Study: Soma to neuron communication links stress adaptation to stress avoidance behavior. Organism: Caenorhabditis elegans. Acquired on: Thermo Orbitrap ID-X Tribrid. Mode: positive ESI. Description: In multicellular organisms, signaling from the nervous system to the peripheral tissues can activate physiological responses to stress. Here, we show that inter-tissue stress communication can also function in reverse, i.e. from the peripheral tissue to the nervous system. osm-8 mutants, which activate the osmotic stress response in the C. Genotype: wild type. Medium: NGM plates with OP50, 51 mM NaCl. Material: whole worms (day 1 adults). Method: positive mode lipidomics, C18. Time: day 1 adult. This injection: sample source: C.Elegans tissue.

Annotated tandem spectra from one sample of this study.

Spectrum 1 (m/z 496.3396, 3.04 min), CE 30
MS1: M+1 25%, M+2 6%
86.0964;57 [C5H12N+] 104.1068;728 [C5H14NO+] 184.0732;999 [C5H15NO4P+] 478.3271;109 [C24H49NO6P+ (H2O lost)] 496.3393;246 [precursor]
What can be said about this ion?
[M+H]+ of LPC 16:0, C24H50NO7P (rule-based lipid annotation).

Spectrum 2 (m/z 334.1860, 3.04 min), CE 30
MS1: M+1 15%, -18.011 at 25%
59.0490;275 [C3H7O+] 85.0288;282 [C4H5O2+] 95.0851;494 [C7H11+] 97.0649;999 [C6H9O+] 99.0440;350 [C5H7O2+] 101.0593;488 [C5H9O2+] 107.0510;284 111.0806;516 [C7H11O+] 113.0597;783 [C6H9O2+] 115.0754;464 [C6H11O2+] 131.0704;489 [C6H11O3+]
What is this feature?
Composition C15H28NO7+; not identified further.

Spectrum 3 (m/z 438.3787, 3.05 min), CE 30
57.0699;436 [C4H9+] 89.0594;999 97.0641;310 [C6H9O+] 133.0859;702 177.1131;252 239.1496;278 377.1552;228
What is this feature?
C23H52NO6+; most likely C23H48O6 as [M+NH4]+. No structure assigned. Likely class: Organooxygen compounds.
Ranked candidates for C23H48O6 [M+NH4]+: 2-[2-[2-[2-(2-tridecoxyethoxy)ethoxy]ethoxy]ethoxy]ethanol, CCCCCCCCCCCCCOCCOCCOCCOCCOCCO, p=19%; CCCCCCCCCCCC(C)OCCOCCOCCOCCOCCO (in silico), p=13%; not listed, p=68%

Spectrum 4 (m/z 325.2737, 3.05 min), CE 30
123.0805;999 [C8H11O+] 135.1171;622 [C10H15+ (C10H22O3 lost)] 188.1147;560
Which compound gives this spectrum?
Composition C20H37O3+; not identified further.

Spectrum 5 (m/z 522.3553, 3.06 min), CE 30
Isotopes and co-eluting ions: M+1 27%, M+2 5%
184.0733;999 [C5H15NO4P+]
Annotation?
Composition C26H53NO7P+; not identified further. Likely class: Glycerophospholipids.

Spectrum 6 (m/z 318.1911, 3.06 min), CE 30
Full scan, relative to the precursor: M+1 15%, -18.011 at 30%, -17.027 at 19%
97.0649;821 [C6H9O+] 99.0442;999 [C5H7O2+] 101.0046;330 101.0600;458 [C5H9O2+] 111.9452;253 113.0594;451 [C6H9O2+] 115.0749;455 [C6H11O2+] 123.0805;362 [C8H11O+ (C7H17NO5 lost)] 137.0962;298 [C9H13O+ (C6H15NO5 lost)] 149.0961;230 [C10H13O+ (C5H15NO5 lost)] 157.0858;623 [C8H13O3+ (C7H15NO3 lost)] 197.8802;219 305.0848;220
What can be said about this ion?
Tentative composition C15H28NO6+.

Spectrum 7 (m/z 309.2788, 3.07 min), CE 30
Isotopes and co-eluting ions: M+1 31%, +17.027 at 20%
86.0782;380 109.1018;607 [C8H13+] 121.1008;708 [C9H13+ (C11H24O2 lost)] 123.0806;486 [C8H11O+ (C12H26O lost)] 123.1163;997 [C9H15+ (C11H22O2 lost)] 137.1327;456 [C10H17+ (C10H20O2 lost)] 197.1898;999 [C13H25O+ (C7H12O lost)]
What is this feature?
Composition C20H37O2+; not identified further.

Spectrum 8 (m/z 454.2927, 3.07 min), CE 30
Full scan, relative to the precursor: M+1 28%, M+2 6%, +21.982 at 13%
112.8566;48 136.0720;48 313.2736;999 [C19H37O3+ (C2H8NO4P lost)] 343.3265;42 379.9082;51
What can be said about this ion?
lysophosphatidylethanolamine; LPE 16:0; C21H44NO7P; [M+H]+.
